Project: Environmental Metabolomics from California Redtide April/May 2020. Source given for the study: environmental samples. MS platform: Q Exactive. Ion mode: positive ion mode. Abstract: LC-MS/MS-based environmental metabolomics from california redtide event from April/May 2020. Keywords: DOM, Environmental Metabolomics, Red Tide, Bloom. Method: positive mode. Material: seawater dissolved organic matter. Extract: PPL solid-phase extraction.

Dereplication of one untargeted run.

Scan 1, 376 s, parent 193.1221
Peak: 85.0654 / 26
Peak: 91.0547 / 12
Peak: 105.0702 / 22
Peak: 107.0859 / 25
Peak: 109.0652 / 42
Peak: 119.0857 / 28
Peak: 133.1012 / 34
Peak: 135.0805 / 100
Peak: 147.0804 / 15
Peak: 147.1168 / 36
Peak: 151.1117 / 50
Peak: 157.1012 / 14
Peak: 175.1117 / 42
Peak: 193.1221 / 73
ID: Composition C12H17O2+; not identified further.
Peak formulas, by exact mass: m/z 85.0654 C5H9O+ (C7H8O lost); m/z 91.0547 C7H7+ (C5H10O2 lost); m/z 105.0702 C8H9+ (C4H8O2 lost); m/z 107.0859 C8H11+ (C4H6O2 lost); m/z 109.0652 C7H9O+ (C5H8O lost); m/z 119.0857 C9H11+ (C3H6O2 lost); m/z 133.1012 C10H13+ (C2H4O2 lost); m/z 135.0805 C9H11O+ (C3H6O lost); m/z 147.0804 C10H11O+ (C2H6O lost); m/z 147.1168 C11H15+ (CH2O2 lost); m/z 151.1117 C10H15O+ (C2H2O lost); m/z 157.1012 C12H13+ (2 H2O lost); m/z 175.1117 C12H15O+ (H2O lost); m/z 193.1221 C12H17O2+ (precursor)

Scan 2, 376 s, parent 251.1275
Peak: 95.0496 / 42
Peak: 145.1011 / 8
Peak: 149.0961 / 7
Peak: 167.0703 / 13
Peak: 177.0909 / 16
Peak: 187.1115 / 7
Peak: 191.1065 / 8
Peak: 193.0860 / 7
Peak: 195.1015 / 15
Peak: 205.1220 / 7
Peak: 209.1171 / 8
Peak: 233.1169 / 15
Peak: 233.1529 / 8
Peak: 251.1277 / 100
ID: C14H19O4+; most likely C14H18O4 as [M+H]+. No structure assigned.
Peak formulas, by exact mass: m/z 95.0496 C6H7O+ (C8H12O3 lost); m/z 145.1011 C11H13+ (C3H6O4 lost); m/z 149.0961 C10H13O+ (C4H6O3 lost); m/z 167.0703 C9H11O3+ (C5H8O lost); m/z 177.0909 C11H13O2+ (C3H6O2 lost); m/z 187.1115 C13H15O+ (CH2O2 + H2O lost); m/z 191.1065 C12H15O2+ (C2H4O2 lost); m/z 193.0860 C11H13O3+ (C3H6O lost); m/z 195.1015 C11H15O3+ (C3H4O lost); m/z 205.1220 C13H17O2+ (CH2O2 lost); m/z 209.1171 C12H17O3+ (C2H2O lost); m/z 233.1169 C14H17O3+ (H2O lost); m/z 251.1277 C14H19O4+ (precursor)

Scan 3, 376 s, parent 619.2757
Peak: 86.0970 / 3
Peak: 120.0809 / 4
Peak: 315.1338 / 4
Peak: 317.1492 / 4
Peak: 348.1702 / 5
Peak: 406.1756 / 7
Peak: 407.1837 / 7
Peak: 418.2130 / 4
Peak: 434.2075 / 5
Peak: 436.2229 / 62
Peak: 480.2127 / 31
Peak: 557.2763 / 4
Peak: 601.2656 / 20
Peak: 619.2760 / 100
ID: C33H39N4O8+; most likely C33H38N4O8 as [M+H]+. No structure assigned. Class: Tetrapyrroles and derivatives.
Peak formulas, by exact mass: m/z 86.0970 C5H12N+; m/z 120.0809 C8H10N+; m/z 315.1338 C17H19N2O4+; m/z 317.1492 C17H21N2O4+; m/z 348.1702 C21H22N3O2+; m/z 406.1756 C23H24N3O4+; m/z 407.1837 C23H25N3O4+•; m/z 418.2130 C25H28N3O3+; m/z 434.2075 C25H28N3O4+ (C8H11NO4 lost); m/z 436.2229 C25H30N3O4+ (C8H9NO4 lost); m/z 480.2127 C26H30N3O6+ (C7H9NO2 lost); m/z 557.2763 C32H37N4O5+ (CH2O3 lost); m/z 601.2656 C33H37N4O7+ (H2O lost); m/z 619.2760 C33H39N4O8+ (precursor)

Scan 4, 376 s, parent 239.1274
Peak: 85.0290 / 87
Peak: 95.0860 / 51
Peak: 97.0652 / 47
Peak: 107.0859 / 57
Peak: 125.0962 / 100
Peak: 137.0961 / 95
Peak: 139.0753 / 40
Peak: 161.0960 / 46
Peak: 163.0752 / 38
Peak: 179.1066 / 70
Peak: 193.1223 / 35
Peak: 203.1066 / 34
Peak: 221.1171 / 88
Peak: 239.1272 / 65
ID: C13H19O4+; most likely C13H18O4 as [M+H]+. No structure assigned.
Peak formulas, by exact mass: m/z 85.0290 C4H5O2+ (C9H14O2 lost); m/z 95.0860 C7H11+ (C6H8O4 lost); m/z 97.0652 C6H9O+ (C7H10O3 lost); m/z 107.0859 C8H11+ (C5H8O4 lost); m/z 125.0962 C8H13O+ (C5H6O3 lost); m/z 137.0961 C9H13O+ (C4H6O3 lost); m/z 139.0753 C8H11O2+ (C5H8O2 lost); m/z 161.0960 C11H13O+ (C2H6O3 lost); m/z 163.0752 C10H11O2+ (C3H8O2 lost); m/z 179.1066 C11H15O2+ (C2H4O2 lost); m/z 193.1223 C12H17O2+ (CH2O2 lost); m/z 203.1066 C13H15O2+ (2 H2O lost); m/z 221.1171 C13H17O3+ (H2O lost); m/z 239.1272 C13H19O4+ (precursor)

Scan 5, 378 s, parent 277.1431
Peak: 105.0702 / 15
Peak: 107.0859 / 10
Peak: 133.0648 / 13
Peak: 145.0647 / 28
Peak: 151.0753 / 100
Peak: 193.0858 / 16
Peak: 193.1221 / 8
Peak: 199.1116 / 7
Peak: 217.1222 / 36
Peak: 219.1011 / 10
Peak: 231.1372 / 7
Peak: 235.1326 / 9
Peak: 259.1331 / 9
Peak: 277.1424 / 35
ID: Composition C16H21O4+; not identified further.
Peak formulas, by exact mass: m/z 105.0702 C8H9+ (C8H12O4 lost); m/z 107.0859 C8H11+ (C8H10O4 lost); m/z 133.0648 C9H9O+ (C7H12O3 lost); m/z 145.0647 C10H9O+ (C6H12O3 lost); m/z 151.0753 C9H11O2+ (C7H10O2 lost); m/z 193.0858 C11H13O3+ (C5H8O lost); m/z 193.1221 C12H17O2+ (C4H4O2 lost); m/z 199.1116 C14H15O+ (C2H6O3 lost); m/z 217.1222 C14H17O2+ (C2H4O2 lost); m/z 219.1011 C13H15O3+ (C3H6O lost); m/z 231.1372 C15H19O2+ (CH2O2 lost); m/z 235.1326 C14H19O3+ (C2H2O lost); m/z 259.1331 C16H19O3+ (H2O lost); m/z 277.1424 C16H21O4+ (precursor)

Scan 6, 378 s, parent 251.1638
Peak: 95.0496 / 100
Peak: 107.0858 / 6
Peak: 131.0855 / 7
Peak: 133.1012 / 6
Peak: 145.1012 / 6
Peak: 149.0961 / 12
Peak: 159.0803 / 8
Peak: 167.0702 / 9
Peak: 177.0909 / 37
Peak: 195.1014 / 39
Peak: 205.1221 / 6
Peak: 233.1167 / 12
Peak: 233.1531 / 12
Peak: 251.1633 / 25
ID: Composition C15H23O3+; not identified further.
Peak formulas, by exact mass: m/z 95.0496 C6H7O+ (C9H16O2 lost); m/z 107.0858 C8H11+ (C7H12O3 lost); m/z 131.0855 C10H11+ (C5H12O3 lost); m/z 133.1012 C10H13+ (C5H10O3 lost); m/z 145.1012 C11H13+ (C4H10O3 lost); m/z 149.0961 C10H13O+ (C5H10O2 lost); m/z 167.0702 C9H11O3+ (C6H12 lost); m/z 177.0909 C11H13O2+ (C4H10O lost); m/z 195.1014 C11H15O3+ (C4H8 lost); m/z 205.1221 C13H17O2+ (C2H6O lost); m/z 233.1531 C15H21O2+ (H2O lost); m/z 251.1633 C15H23O3+ (precursor)

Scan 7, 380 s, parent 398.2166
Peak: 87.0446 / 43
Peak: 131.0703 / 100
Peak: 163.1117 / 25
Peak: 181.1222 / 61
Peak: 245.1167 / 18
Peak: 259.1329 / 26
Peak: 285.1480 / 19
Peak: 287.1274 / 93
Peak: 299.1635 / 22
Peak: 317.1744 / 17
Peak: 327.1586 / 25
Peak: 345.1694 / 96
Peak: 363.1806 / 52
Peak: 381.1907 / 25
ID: C20H32NO7+; most likely C20H28O7 as [M+NH4]+. No structure assigned.
Peak formulas, by exact mass: m/z 87.0446 C4H7O2+; m/z 131.0703 C6H11O3+; m/z 163.1117 C11H15O+; m/z 181.1222 C11H17O2+; m/z 285.1480 C18H21O3+ (C2H11NO4 lost); m/z 287.1274 C17H19O4+ (C3H13NO3 lost); m/z 299.1635 C19H23O3+ (CH9NO4 lost); m/z 317.1744 C19H25O4+ (CH7NO3 lost); m/z 327.1586 C20H23O4+ (H9NO3 lost); m/z 345.1694 C20H25O5+ (2 H2O + NH3 lost); m/z 363.1806 C20H27O6+ (H2O + NH3 lost); m/z 381.1907 C20H29O7+ (NH3 lost)

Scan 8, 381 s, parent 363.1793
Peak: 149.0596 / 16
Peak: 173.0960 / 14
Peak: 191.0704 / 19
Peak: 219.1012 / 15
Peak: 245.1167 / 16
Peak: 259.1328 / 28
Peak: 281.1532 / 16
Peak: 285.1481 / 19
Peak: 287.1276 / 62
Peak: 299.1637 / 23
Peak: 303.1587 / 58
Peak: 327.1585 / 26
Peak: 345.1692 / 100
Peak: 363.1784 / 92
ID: Composition C20H27O6+; not identified further.
Peak formulas, by exact mass: m/z 149.0596 C9H9O2+; m/z 173.0960 C12H13O+ (C8H14O5 lost); m/z 191.0704 C11H11O3+ (C9H16O3 lost); m/z 219.1012 C13H15O3+ (C7H12O3 lost); m/z 245.1167 C15H17O3+ (C5H10O3 lost); m/z 259.1328 C16H19O3+ (C4H8O3 lost); m/z 281.1532 C19H21O2+ (CH6O4 lost); m/z 285.1481 C18H21O3+ (C2H6O3 lost); m/z 287.1276 C17H19O4+ (C3H8O2 lost); m/z 299.1637 C19H23O3+ (CH2O2 + H2O lost); m/z 303.1587 C18H23O4+ (C2H4O2 lost); m/z 327.1585 C20H23O4+ (2 H2O lost); m/z 345.1692 C20H25O5+ (H2O lost); m/z 363.1784 C20H27O6+ (precursor)

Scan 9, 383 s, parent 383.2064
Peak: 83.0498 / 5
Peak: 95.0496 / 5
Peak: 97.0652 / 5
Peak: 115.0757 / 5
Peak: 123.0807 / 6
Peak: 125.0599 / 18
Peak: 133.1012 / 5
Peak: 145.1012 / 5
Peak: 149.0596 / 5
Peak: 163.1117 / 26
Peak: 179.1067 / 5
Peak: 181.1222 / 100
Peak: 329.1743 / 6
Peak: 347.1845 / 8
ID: Ion formula probably C20H31O7+.
Peak formulas, by exact mass: m/z 83.0498 C5H7O+; m/z 95.0496 C6H7O+; m/z 97.0652 C6H9O+; m/z 115.0757 C6H11O2+; m/z 123.0807 C8H11O+; m/z 125.0599 C7H9O2+; m/z 133.1012 C10H13+; m/z 145.1012 C11H13+; m/z 149.0596 C9H9O2+; m/z 163.1117 C11H15O+; m/z 179.1067 C11H15O2+; m/z 181.1222 C11H17O2+; m/z 329.1743 C20H25O4+ (3 H2O lost); m/z 347.1845 C20H27O5+ (2 H2O lost)

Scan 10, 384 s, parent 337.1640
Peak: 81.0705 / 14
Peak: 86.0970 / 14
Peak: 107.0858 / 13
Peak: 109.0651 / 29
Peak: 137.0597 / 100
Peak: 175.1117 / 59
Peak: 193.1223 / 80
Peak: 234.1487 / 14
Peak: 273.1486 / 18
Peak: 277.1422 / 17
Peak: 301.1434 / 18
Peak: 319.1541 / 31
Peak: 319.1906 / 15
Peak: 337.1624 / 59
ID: Not annotated.

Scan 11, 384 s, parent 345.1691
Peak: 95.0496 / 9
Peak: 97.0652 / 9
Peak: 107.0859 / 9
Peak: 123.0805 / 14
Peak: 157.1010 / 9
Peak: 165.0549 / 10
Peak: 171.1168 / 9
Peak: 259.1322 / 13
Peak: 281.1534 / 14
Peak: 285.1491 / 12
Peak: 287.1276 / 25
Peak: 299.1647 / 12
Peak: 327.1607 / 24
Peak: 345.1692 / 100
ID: Composition C20H25O5+; not identified further.
Peak formulas, by exact mass: m/z 95.0496 C6H7O+; m/z 97.0652 C6H9O+; m/z 107.0859 C8H11+; m/z 123.0805 C8H11O+; m/z 157.1010 C12H13+ (C8H12O5 lost); m/z 165.0549 C9H9O3+ (C11H16O2 lost); m/z 171.1168 C13H15+ (C7H10O5 lost); m/z 259.1322 C16H19O3+ (C4H6O2 lost); m/z 281.1534 C19H21O2+ (CH2O2 + H2O lost); m/z 285.1491 C18H21O3+ (C2H4O2 lost); m/z 287.1276 C17H19O4+ (C3H6O lost); m/z 299.1647 C19H23O3+ (CH2O2 lost); m/z 345.1692 C20H25O5+ (precursor)
Ranked candidates for C20H24O5 [M+H]+: 6% CC1CC2(C)C(CC3OC34C(C)C3(C)OC3C3OC324)C2=C1C(=O)OC2; 5% CC(C)C1CC2OC23C2(C)CCC4=C(COC4=O)C2CC2OC23C1=O; 89% not listed

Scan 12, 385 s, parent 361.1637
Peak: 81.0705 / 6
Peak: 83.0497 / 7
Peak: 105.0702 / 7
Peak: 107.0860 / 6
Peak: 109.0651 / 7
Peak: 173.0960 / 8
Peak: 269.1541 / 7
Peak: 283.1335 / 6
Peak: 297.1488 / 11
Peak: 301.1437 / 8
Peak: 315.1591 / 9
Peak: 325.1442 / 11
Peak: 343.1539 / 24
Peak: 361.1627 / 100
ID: Not annotated.

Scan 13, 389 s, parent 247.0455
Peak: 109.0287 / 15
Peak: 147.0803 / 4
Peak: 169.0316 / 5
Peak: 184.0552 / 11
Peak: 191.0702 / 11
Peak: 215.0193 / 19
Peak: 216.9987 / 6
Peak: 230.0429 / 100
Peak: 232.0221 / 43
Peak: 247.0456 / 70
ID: C10H15O3S2+; most likely C10H14O3S2 as [M+H]+. No structure assigned.
Peak formulas, by exact mass: m/z 109.0287 C6H5O2+ (C4H10OS2 lost); m/z 169.0316 C8H9O2S+ (C2H6OS lost); m/z 184.0552 C9H12O2S+•; m/z 215.0193 C9H11O2S2+ (CH4O lost); m/z 216.9987 C8H9O3S2+ (C2H6 lost); m/z 230.0429 C10H14O2S2+•; m/z 232.0221 C9H12O3S2+•; m/z 247.0456 C10H15O3S2+ (precursor)
Ranked candidates for C10H14O3S2 [M+H]+: 18% COc1cc([S+](C)[O-])c(OC)cc1SC (in silico); 82% not listed

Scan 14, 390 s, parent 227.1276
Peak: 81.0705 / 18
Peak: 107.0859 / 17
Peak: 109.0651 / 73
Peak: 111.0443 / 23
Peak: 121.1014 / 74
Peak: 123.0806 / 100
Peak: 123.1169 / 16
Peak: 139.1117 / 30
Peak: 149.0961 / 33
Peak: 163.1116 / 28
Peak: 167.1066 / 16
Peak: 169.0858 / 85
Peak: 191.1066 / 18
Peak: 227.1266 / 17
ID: Composition C12H19O4+; not identified further.
Peak formulas, by exact mass: m/z 81.0705 C6H9+ (C6H10O4 lost); m/z 107.0859 C8H11+ (C4H8O4 lost); m/z 109.0651 C7H9O+ (C5H10O3 lost); m/z 111.0443 C6H7O2+ (C6H12O2 lost); m/z 121.1014 C9H13+ (C3H6O4 lost); m/z 123.0806 C8H11O+ (C4H8O3 lost); m/z 123.1169 C9H15+ (C3H4O4 lost); m/z 139.1117 C9H15O+ (C3H4O3 lost); m/z 149.0961 C10H13O+ (C2H6O3 lost); m/z 163.1116 C11H15O+ (CH2O2 + H2O lost); m/z 167.1066 C10H15O2+ (C2H4O2 lost); m/z 169.0858 C9H13O3+ (C3H6O lost); m/z 191.1066 C12H15O2+ (2 H2O lost); m/z 227.1266 C12H19O4+ (precursor)

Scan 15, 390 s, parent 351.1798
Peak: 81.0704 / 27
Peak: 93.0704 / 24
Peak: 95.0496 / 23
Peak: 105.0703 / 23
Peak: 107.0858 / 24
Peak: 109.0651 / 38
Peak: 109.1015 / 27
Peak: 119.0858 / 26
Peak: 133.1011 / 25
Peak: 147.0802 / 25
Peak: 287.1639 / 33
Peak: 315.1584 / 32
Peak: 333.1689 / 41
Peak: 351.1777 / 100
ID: No annotation.

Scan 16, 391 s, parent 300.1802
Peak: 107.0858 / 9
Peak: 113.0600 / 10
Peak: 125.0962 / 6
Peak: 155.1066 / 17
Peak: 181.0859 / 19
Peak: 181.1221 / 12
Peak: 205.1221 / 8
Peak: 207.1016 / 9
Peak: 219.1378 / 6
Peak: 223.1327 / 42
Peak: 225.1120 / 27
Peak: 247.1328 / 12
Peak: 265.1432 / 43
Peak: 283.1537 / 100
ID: C15H26NO5+; most likely C15H22O5 as [M+NH4]+. No structure assigned.
Peak formulas, by exact mass: m/z 107.0858 C8H11+ (C7H15NO5 lost); m/z 113.0600 C6H9O2+ (C9H17NO3 lost); m/z 125.0962 C8H13O+ (C7H13NO4 lost); m/z 155.1066 C9H15O2+ (C6H11NO3 lost); m/z 181.0859 C10H13O3+ (C5H13NO2 lost); m/z 181.1221 C11H17O2+ (C4H9NO3 lost); m/z 205.1221 C13H17O2+ (C2H9NO3 lost); m/z 207.1016 C12H15O3+ (C3H11NO2 lost); m/z 219.1378 C14H19O2+ (CH7NO3 lost); m/z 223.1327 C13H19O3+ (C2H7NO2 lost); m/z 225.1120 C12H17O4+ (C3H9NO lost); m/z 247.1328 C15H19O3+ (2 H2O + NH3 lost); m/z 265.1432 C15H21O4+ (H2O + NH3 lost); m/z 283.1537 C15H23O5+ (NH3 lost)

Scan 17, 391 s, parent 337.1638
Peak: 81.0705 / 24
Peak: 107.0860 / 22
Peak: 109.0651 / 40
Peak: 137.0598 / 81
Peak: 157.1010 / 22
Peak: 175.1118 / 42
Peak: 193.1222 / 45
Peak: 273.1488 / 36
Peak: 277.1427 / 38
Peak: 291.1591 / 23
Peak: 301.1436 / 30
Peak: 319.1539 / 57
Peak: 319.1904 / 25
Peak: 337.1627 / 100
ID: Unassigned.

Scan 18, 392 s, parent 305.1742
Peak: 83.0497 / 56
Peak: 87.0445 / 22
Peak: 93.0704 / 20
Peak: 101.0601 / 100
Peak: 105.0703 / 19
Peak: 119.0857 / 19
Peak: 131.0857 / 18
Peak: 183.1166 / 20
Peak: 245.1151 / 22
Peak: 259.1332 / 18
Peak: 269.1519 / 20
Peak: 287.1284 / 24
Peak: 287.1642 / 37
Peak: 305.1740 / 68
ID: Composition C18H25O4+; not identified further.
Peak formulas, by exact mass: m/z 83.0497 C5H7O+; m/z 87.0445 C4H7O2+; m/z 93.0704 C7H9+; m/z 101.0601 C5H9O2+; m/z 105.0703 C8H9+; m/z 119.0857 C9H11+ (C9H14O4 lost); m/z 131.0857 C10H11+ (C8H14O4 lost); m/z 183.1166 C14H15+ (C4H10O4 lost); m/z 259.1332 C16H19O3+ (C2H6O lost); m/z 287.1642 C18H23O3+ (H2O lost); m/z 305.1740 C18H25O4+ (precursor)

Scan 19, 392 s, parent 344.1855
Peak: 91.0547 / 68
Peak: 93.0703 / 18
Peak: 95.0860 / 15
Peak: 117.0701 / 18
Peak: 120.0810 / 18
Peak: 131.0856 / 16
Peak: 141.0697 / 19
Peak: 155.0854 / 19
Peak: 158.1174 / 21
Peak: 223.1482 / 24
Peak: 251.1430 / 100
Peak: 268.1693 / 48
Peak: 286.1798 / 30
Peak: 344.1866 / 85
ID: Composition C20H26NO4+; not identified further.
Peak formulas, by exact mass: m/z 91.0547 C7H7+; m/z 93.0703 C7H9+; m/z 95.0860 C7H11+; m/z 117.0701 C9H9+; m/z 120.0810 C8H10N+; m/z 131.0856 C10H11+; m/z 141.0697 C11H9+; m/z 155.0854 C12H11+ (C8H15NO4 lost); m/z 158.1174 C8H16NO2+ (C12H10O2 lost); m/z 223.1482 C17H19+ (C3H7NO4 lost); m/z 251.1430 C18H19O+ (C2H7NO3 lost); m/z 268.1693 C18H22NO+ (C2H4O3 lost); m/z 286.1798 C18H24NO2+ (C2H2O2 lost); m/z 344.1866 C20H26NO4+ (precursor)

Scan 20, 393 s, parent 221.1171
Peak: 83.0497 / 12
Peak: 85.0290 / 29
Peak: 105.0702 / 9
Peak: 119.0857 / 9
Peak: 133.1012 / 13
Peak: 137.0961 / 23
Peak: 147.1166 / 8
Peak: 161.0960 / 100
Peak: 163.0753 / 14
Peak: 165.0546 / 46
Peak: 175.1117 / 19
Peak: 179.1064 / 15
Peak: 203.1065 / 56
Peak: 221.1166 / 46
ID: Composition C13H17O3+; not identified further.
Peak formulas, by exact mass: m/z 83.0497 C5H7O+ (C8H10O2 lost); m/z 85.0290 C4H5O2+ (C9H12O lost); m/z 105.0702 C8H9+ (C5H8O3 lost); m/z 119.0857 C9H11+ (C4H6O3 lost); m/z 133.1012 C10H13+ (C3H4O3 lost); m/z 137.0961 C9H13O+ (C4H4O2 lost); m/z 147.1166 C11H15+ (C2H2O3 lost); m/z 161.0960 C11H13O+ (C2H4O2 lost); m/z 163.0753 C10H11O2+ (C3H6O lost); m/z 165.0546 C9H9O3+ (C4H8 lost); m/z 175.1117 C12H15O+ (CH2O2 lost); m/z 179.1064 C11H15O2+ (C2H2O lost); m/z 203.1065 C13H15O2+ (H2O lost); m/z 221.1166 C13H17O3+ (precursor)
